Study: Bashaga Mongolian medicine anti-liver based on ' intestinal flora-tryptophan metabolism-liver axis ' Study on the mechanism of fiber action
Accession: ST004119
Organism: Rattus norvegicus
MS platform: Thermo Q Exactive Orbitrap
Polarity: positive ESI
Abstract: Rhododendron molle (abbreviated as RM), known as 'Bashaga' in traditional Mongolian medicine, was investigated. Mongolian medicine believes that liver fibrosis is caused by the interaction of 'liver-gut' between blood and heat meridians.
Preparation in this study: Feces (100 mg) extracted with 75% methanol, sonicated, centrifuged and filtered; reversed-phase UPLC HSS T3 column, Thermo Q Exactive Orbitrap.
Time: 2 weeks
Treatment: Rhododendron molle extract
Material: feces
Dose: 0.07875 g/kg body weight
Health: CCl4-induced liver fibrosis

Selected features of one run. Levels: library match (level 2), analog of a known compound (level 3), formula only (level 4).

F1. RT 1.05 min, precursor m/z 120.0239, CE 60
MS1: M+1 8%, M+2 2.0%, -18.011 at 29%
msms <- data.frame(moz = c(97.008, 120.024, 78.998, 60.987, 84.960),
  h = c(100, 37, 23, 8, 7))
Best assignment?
No annotation.

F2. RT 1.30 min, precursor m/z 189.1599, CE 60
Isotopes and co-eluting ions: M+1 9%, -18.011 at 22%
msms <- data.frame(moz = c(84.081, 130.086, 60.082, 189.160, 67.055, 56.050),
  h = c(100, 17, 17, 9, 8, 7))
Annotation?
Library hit: Nepsilon,nepsilon,nepsilon-trimethyllysine; C9H20N2O2; [M+H]+; C[N+](C)(C)CCCCC(N)C(=O)[O-]. Isomers are not excluded.
Peaks:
  m/z 56.050 C3H6N+
  m/z 60.082 C3H10N+ protonated trimethylamine
  m/z 67.055 C5H7+
  m/z 84.081 C5H10N+
  m/z 130.086 C6H12NO2+ (C3H9N lost)
  m/z 189.160 C9H21N2O2+ (precursor)

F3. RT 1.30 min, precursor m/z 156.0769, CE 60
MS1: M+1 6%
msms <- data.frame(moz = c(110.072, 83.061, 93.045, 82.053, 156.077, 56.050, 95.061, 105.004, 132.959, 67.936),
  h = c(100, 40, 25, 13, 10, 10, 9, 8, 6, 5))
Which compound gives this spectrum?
Level 2: histidine | C6H9N3O2 | [M+H]+ | c1nc[nH]c1CC(N)C(=O)O Stereochemistry is not determined.
Peaks:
  m/z 56.050 C3H6N+
  m/z 83.061 C4H7N2+ (C2H3NO2 lost)
  m/z 93.045 C5H5N2+ (CH5NO2 lost)
  m/z 95.061 C5H7N2+ (CH3NO2 lost)
  m/z 110.072 C5H8N3+ histidine immonium
  m/z 156.077 C6H10N3O2+ (precursor)

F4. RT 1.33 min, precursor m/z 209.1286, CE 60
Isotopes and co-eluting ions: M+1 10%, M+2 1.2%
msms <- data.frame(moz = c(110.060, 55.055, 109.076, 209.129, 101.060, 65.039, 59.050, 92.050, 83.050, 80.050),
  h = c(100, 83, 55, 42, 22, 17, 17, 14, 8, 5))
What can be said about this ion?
Ion formula C11H17N2O2+; adduct and structure open. Confidence 0.98.
Peaks:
  m/z 55.055 C4H7+
  m/z 59.050 C3H7O+
  m/z 65.039 C5H5+
  m/z 80.050 C5H6N+
  m/z 83.050 C5H7O+
  m/z 92.050 C6H6N+
  m/z 101.060 C5H9O2+
  m/z 109.076 C6H9N2+
  m/z 110.060 C6H8NO+ (C5H9NO lost)
  m/z 209.129 C11H17N2O2+ (precursor)

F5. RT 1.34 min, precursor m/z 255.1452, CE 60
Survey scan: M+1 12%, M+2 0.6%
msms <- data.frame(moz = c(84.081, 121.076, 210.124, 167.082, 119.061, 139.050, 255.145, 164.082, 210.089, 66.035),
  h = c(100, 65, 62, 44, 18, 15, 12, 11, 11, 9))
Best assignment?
Ion formula C11H19N4O3+; adduct and structure open. Class: Carboxylic acids and derivatives. Confidence 0.91.
Peaks:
  m/z 66.035 C4H4N+
  m/z 84.081 C5H10N+
  m/z 119.061 C7H7N2+
  m/z 121.076 C7H9N2+
  m/z 139.050 C6H7N2O2+
  m/z 164.082 C8H10N3O+ (C3H9NO2 lost)
  m/z 167.082 C8H11N2O2+ (C3H8N2O lost)
  m/z 210.089 C9H12N3O3+ (C2H7N lost)
  m/z 210.124 C10H16N3O2+ (CH3NO lost)
  m/z 255.145 C11H19N4O3+ (precursor)

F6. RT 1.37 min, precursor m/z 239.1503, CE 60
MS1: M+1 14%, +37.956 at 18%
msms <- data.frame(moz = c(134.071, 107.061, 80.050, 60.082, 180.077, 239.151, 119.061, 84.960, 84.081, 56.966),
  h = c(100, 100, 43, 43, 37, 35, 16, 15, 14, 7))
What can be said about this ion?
Ion formula C11H19N4O2+; adduct and structure open. Confidence 0.93.
Peaks:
  m/z 60.082 C3H10N+
  m/z 80.050 C5H6N+
  m/z 84.081 C5H10N+
  m/z 107.061 C6H7N2+
  m/z 119.061 C7H7N2+
  m/z 134.071 C7H8N3+
  m/z 180.077 C8H10N3O2+ (C3H9N lost)
  m/z 239.151 C11H19N4O2+ (precursor)

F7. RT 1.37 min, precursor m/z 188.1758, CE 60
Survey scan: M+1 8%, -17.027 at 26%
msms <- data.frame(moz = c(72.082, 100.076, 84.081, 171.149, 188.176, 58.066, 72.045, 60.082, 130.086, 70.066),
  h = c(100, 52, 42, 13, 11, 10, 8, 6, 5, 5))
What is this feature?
Tentative: N1-Acetylspermidine (C9H21N3O, [M+H]+), CC(=O)NCCCNCCCCN, or a close isomer.
Peaks:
  m/z 58.066 C3H8N+
  m/z 70.066 C4H8N+
  m/z 72.045 C3H6NO+
  m/z 72.082 C4H10N+
  m/z 84.081 C5H10N+
  m/z 100.076 C5H10NO+ (C4H12N2 lost)
  m/z 171.149 C9H19N2O+ (NH3 lost)
  m/z 188.176 C9H22N3O+ (precursor)

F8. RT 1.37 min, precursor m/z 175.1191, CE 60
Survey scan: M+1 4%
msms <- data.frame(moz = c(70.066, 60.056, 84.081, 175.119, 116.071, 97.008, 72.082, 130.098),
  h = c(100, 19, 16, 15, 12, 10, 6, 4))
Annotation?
[M+H]+, C6H14N4O2, OC(=O)C(N)CCCNC(=N)N, Arginine [level 2] No standard was run, so an isomer is possible.
Peaks:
  m/z 70.066 C4H8N+
  m/z 72.082 C4H10N+
  m/z 116.071 C5H10NO2+ (CH5N3 lost)
  m/z 130.098 C5H12N3O+ (CH3NO lost)
  m/z 175.119 C6H15N4O2+ (precursor)

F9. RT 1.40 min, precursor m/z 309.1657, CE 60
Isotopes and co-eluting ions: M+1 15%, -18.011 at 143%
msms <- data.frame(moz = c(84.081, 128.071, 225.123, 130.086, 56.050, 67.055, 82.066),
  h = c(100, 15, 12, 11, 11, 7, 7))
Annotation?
Level 3: C12H24N2O7 | [M+H]+ | fructosyl-lysine or isomer | NC(CCCCNCC(=O)C(O)C(O)C(O)CO)C(=O)O.
Peaks:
  m/z 56.050 C3H6N+
  m/z 67.055 C5H7+
  m/z 82.066 C5H8N+
  m/z 84.081 C5H10N+
  m/z 128.071 C6H10NO2+
  m/z 130.086 C6H12NO2+

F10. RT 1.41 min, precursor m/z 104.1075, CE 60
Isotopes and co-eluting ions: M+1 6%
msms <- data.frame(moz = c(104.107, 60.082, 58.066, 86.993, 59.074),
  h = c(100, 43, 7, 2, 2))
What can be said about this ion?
[M]+ of C5H14NO: Choline, C[N+](C)(C)CCO. Confidence 0.93.
Peaks:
  m/z 58.066 C3H8N+ dimethyliminium
  m/z 60.082 C3H10N+ protonated trimethylamine
  m/z 104.107 C5H14NO+ (precursor)
Chance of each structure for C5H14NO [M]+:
  Choline, C[N+](C)(C)CCO, p=93%
  other, p=7%

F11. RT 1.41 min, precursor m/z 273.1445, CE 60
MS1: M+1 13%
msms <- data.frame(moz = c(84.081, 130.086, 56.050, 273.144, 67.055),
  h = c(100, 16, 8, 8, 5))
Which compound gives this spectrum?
Ion formula C12H21N2O5+; adduct and structure open. Confidence 0.98.
Peaks:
  m/z 56.050 C3H6N+
  m/z 67.055 C5H7+
  m/z 84.081 C5H10N+
  m/z 130.086 C6H12NO2+
  m/z 273.144 C12H21N2O5+ (precursor)

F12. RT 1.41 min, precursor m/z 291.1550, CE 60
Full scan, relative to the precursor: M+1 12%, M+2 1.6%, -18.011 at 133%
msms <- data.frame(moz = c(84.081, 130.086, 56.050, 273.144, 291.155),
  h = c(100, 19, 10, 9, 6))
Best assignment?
Ion formula C12H23N2O6+; adduct and structure open. Class: Carboxylic acids and derivatives. Confidence 0.99.
Peaks:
  m/z 56.050 C3H6N+
  m/z 84.081 C5H10N+
  m/z 130.086 C6H12NO2+
  m/z 291.155 C12H23N2O6+ (precursor)

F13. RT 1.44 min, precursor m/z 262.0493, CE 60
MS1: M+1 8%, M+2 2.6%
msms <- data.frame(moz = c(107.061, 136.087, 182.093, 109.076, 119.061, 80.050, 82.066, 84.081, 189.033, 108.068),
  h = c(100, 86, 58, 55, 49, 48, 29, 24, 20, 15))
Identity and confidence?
C8H12N3O5S+; most likely C8H11N3O5S as [M+H]+. No structure assigned. Confidence 0.91.
Peaks:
  m/z 80.050 C5H6N+
  m/z 82.066 C5H8N+
  m/z 84.081 C5H10N+
  m/z 107.061 C6H7N2+
  m/z 108.068 C6H8N2+•
  m/z 109.076 C6H9N2+
  m/z 119.061 C7H7N2+
  m/z 136.087 C7H10N3+
  m/z 182.093 C8H12N3O2+ (SO3 lost)
  m/z 189.033 C6H9N2O3S+ (C2H3NO2 lost)

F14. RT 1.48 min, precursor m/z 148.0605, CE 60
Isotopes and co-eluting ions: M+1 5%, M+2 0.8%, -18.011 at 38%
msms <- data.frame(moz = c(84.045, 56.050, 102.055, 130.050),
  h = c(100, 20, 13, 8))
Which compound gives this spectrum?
glutamic acid, C5H9NO4, [M+H]+, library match (level 2). SMILES C(N)(CCC(=O)O)C(=O)O.
Peaks:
  m/z 56.050 C3H6N+ (C2H4O4 lost)
  m/z 84.045 C4H6NO+ (CH2O2 + H2O lost)
  m/z 102.055 C4H8NO2+ (CH2O2 lost)
  m/z 130.050 C5H8NO3+ (H2O lost)

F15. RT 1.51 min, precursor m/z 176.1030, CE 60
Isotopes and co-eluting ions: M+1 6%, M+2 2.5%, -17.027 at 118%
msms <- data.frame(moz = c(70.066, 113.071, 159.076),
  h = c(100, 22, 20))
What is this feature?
[M+H]+, C6H13N3O3, C(N)(=O)NCCCC(N)C(=O)O, Citrulline [level 2].
Peaks:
  m/z 70.066 C4H8N+
  m/z 113.071 C5H9N2O+ (CH5NO2 lost)
  m/z 159.076 C6H11N2O3+ (NH3 lost)

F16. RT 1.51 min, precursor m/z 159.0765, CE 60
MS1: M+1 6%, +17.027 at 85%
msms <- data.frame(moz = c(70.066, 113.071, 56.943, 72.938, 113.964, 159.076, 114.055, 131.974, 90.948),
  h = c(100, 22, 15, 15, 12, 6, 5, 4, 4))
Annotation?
Ion formula C6H11N2O3+; adduct and structure open. Confidence 1.00.
Peaks:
  m/z 70.066 C4H8N+ (C2H3NO3 lost)
  m/z 113.071 C5H9N2O+ (CH2O2 lost)
  m/z 114.055 C5H8NO2+ (CH3NO lost)
  m/z 159.076 C6H11N2O3+ (precursor)

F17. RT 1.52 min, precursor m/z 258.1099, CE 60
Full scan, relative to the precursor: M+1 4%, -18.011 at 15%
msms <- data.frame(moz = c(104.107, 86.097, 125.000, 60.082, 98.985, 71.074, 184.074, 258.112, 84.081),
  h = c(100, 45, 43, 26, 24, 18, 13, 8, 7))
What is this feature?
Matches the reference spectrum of Glycero-3-phosphocholine. Formula C8H20NO6P, ion [M+H]+, structure C[N+](C)(C)CCOP(=O)([O-])OCC(O)CO. Isomers are not excluded.
Peaks:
  m/z 60.082 C3H10N+
  m/z 86.097 C5H12N+
  m/z 98.985 H4O4P+
  m/z 104.107 C5H14NO+
  m/z 125.000 C2H6O4P+
  m/z 184.074 C5H15NO4P+ (C3H6O2 lost)
  m/z 258.112 C8H21NO6P+ (precursor)

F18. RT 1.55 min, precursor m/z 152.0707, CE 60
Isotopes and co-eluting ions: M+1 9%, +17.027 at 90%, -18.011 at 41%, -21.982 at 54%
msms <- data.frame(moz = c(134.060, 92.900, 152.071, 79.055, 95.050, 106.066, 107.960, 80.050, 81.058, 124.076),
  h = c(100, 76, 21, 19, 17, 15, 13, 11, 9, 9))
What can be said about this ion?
C8H10NO2+; most likely C8H9NO2 as [M+H]+. No structure assigned. Confidence 0.92.
Peaks:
  m/z 79.055 C6H7+ (C2H3NO2 lost)
  m/z 80.050 C5H6N+ (C3H4O2 lost)
  m/z 95.050 C6H7O+ (C2H3NO lost)
  m/z 106.066 C7H8N+ (CH2O2 lost)
  m/z 124.076 C7H10NO+ (CO lost)
  m/z 134.060 C8H8NO+ (H2O lost)
  m/z 152.071 C8H10NO2+ (precursor)

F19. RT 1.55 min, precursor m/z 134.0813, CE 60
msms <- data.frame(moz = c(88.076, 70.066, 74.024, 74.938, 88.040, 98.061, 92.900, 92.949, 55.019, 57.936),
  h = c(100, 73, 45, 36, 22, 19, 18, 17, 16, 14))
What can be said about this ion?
C5H12NO3+; most likely C5H11NO3 as [M+H]+. No structure assigned. Confidence 0.97.
Peaks:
  m/z 55.019 C3H3O+ (C2H9NO2 lost)
  m/z 70.066 C4H8N+ (CH2O2 + H2O lost)
  m/z 74.024 C2H4NO2+ (C3H8O lost)
  m/z 88.040 C3H6NO2+ (C2H6O lost)
  m/z 88.076 C4H10NO+ (CH2O2 lost)
  m/z 98.061 C5H8NO+ (2 H2O lost)

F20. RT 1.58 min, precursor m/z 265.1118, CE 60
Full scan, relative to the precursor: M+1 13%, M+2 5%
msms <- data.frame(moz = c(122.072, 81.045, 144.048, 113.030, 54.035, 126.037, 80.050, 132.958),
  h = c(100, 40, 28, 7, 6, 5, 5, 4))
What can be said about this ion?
Putatively Thiamine (C12H17N4OS, [M]+): c1(C[n+]2csc(CCO)c2C)cnc(C)[nH]c1=N.
Peaks:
  m/z 54.035 C3H4N+
  m/z 80.050 C5H6N+
  m/z 81.045 C4H5N2+
  m/z 122.072 C6H8N3+
  m/z 126.037 C6H8NS+
  m/z 144.048 C6H10NOS+

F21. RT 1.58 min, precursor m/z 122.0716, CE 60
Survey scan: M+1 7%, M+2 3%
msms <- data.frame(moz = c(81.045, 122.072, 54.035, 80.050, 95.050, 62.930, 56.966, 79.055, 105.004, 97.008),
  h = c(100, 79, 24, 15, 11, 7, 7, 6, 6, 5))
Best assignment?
Ion formula C6H8N3+; adduct and structure open. Confidence 1.00.
Peaks:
  m/z 54.035 C3H4N+ (C3H4N2 lost)
  m/z 80.050 C5H6N+ (CH2N2 lost)
  m/z 81.045 C4H5N2+ (C2H3N lost)
  m/z 122.072 C6H8N3+ (precursor)

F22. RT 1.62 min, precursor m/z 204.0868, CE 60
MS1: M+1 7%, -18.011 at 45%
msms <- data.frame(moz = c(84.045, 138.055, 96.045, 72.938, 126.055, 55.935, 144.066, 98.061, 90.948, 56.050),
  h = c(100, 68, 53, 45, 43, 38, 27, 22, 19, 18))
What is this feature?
Ion formula C8H14NO5+; adduct and structure open. Confidence 1.00.
Peaks:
  m/z 56.050 C3H6N+
  m/z 84.045 C4H6NO+
  m/z 96.045 C5H6NO+
  m/z 98.061 C5H8NO+
  m/z 126.055 C6H8NO2+ (C2H6O3 lost)
  m/z 138.055 C7H8NO2+ (CH6O3 lost)
  m/z 144.066 C6H10NO3+ (C2H4O2 lost)

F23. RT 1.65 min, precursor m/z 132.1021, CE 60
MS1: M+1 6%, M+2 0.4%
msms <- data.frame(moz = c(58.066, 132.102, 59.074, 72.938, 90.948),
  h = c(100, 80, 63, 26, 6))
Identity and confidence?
Ion formula C6H14NO2+; adduct and structure open. Confidence 1.00.
Peaks:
  m/z 58.066 C3H8N+ (C3H6O2 lost)
  m/z 132.102 C6H14NO2+ (precursor)
Chance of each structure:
  Alanine betaine, CC(C(=O)[O-])[N+](C)(C)C as [M+H]+, p=38%
  Beta-alanine betaine, C[N+](C)(C)CCC(=O)[O-] as [M+H]+, p=5%
  (3-hydroxy-2-oxopropyl)-trimethylazanium, C[N+](C)(C)CC(=O)CO as [M]+, p=5%
  (1-hydroxy-2-oxopropyl)-trimethylazanium, CC(=O)C(O)[N+](C)(C)C as [M]+, p=4%
  other, p=48%

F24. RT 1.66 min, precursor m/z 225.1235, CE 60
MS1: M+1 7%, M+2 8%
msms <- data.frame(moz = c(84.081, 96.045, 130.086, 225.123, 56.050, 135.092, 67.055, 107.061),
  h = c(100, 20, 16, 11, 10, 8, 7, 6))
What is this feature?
Ion formula C11H17N2O3+; adduct and structure open. Class: Carboxylic acids and derivatives. Confidence 1.00.
Peaks:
  m/z 56.050 C3H6N+
  m/z 67.055 C5H7+
  m/z 84.081 C5H10N+
  m/z 96.045 C5H6NO+
  m/z 107.061 C6H7N2+
  m/z 130.086 C6H12NO2+ (C5H5NO lost)
  m/z 135.092 C8H11N2+ (C3H6O3 lost)
  m/z 225.123 C11H17N2O3+ (precursor)
Chance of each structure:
  2-amino-6-(3-hydroxypyridin-1-ium-1-yl)hexanoic acid, NC(CCCC[n+]1cccc(O)c1)C(=O)O as [M]+, p=22%
  NC(CCCCn1ccc(=O)cc1)C(=O)O as [M+H]+ (in silico), p=6%
  other, p=72%

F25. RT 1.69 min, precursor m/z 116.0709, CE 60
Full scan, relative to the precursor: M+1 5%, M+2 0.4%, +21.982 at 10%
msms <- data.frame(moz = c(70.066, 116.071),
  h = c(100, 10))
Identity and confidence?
Ion formula C5H10NO2+; adduct and structure open. Confidence 1.00.
Peaks:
  m/z 70.066 C4H8N+ (CH2O2 lost)
  m/z 116.071 C5H10NO2+ (precursor)
Chance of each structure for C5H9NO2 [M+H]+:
  Proline, O=C(O)C1CCCN1, p=32%
  Allylglycine, C=CCC(N)C(=O)O, p=3%
  other, p=65%

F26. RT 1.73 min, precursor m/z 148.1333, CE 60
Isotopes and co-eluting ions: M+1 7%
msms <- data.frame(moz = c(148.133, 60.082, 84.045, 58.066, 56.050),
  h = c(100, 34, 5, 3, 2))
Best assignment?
Ion formula C7H18NO2+; adduct and structure open. Confidence 1.00.
Peaks:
  m/z 56.050 C3H6N+ (C4H12O2 lost)
  m/z 58.066 C3H8N+ (C4H10O2 lost)
  m/z 60.082 C3H10N+ (C4H8O2 lost)
  m/z 148.133 C7H18NO2+ (precursor)
Chance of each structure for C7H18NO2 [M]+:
  2-(2-hydroxyethoxy)ethyl-trimethylazanium, C[N+](C)(C)CCOCCO, p=14%
  2,4-dihydroxybutyl(trimethyl)azanium, C[N+](C)(C)CC(O)CCO, p=7%
  CC(O)C(O)C[N+](C)(C)C (in silico), p=7%
  other, p=72%

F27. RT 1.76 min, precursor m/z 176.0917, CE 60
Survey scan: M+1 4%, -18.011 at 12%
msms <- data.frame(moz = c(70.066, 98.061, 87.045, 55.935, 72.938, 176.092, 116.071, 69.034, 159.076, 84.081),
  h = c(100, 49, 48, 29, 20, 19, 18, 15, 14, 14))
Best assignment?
C7H14NO4+; most likely C7H13NO4 as [M+H]+. No structure assigned. Confidence 0.96.
Peaks:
  m/z 69.034 C4H5O+
  m/z 70.066 C4H8N+
  m/z 84.081 C5H10N+ (C2H4O4 lost)
  m/z 87.045 C4H7O2+ (C3H7NO2 lost)
  m/z 98.061 C5H8NO+ (C2H6O3 lost)
  m/z 116.071 C5H10NO2+ (C2H4O2 lost)
  m/z 176.092 C7H14NO4+ (precursor)
Chance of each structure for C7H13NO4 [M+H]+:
  Spermidic acid, O=C(O)CCCNCCC(=O)O, p=39%
  other, p=61%

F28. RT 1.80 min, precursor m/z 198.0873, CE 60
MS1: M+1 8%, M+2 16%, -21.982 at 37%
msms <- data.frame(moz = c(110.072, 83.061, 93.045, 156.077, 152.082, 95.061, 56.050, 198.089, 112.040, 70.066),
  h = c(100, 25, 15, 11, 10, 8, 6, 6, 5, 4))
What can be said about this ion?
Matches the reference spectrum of N-Acetylhistidine. Formula C8H11N3O3, ion [M+H]+, structure CC(=O)NC(Cc1c[nH]cn1)C(=O)O.
Peaks:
  m/z 56.050 C3H6N+
  m/z 83.061 C4H7N2+
  m/z 93.045 C5H5N2+
  m/z 95.061 C5H7N2+
  m/z 110.072 C5H8N3+ histidine immonium
  m/z 152.082 C7H10N3O+ (CH2O2 lost)
  m/z 156.077 C6H10N3O2+ (C2H2O lost)
  m/z 198.089 C8H12N3O3+ (precursor)

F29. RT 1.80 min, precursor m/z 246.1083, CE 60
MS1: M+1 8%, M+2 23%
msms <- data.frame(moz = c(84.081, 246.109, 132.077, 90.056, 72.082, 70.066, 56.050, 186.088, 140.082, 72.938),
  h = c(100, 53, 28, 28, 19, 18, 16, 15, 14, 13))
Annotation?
Formula C9H15N3O5 ([M+H]+), rings plus double bonds: 4. No structure assigned.
Peaks:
  m/z 56.050 C3H6N+
  m/z 70.066 C4H8N+
  m/z 72.082 C4H10N+
  m/z 84.081 C5H10N+
  m/z 90.056 C3H8NO2+
  m/z 132.077 C4H10N3O2+
  m/z 140.082 C6H10N3O+
  m/z 186.088 C7H12N3O3+ (C2H4O2 lost)
  m/z 246.109 C9H16N3O5+ (precursor)

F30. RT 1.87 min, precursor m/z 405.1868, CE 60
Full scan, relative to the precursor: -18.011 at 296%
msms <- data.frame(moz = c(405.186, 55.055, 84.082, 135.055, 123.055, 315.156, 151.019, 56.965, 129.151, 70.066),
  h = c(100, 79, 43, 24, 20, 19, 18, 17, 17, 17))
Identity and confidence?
No annotation.
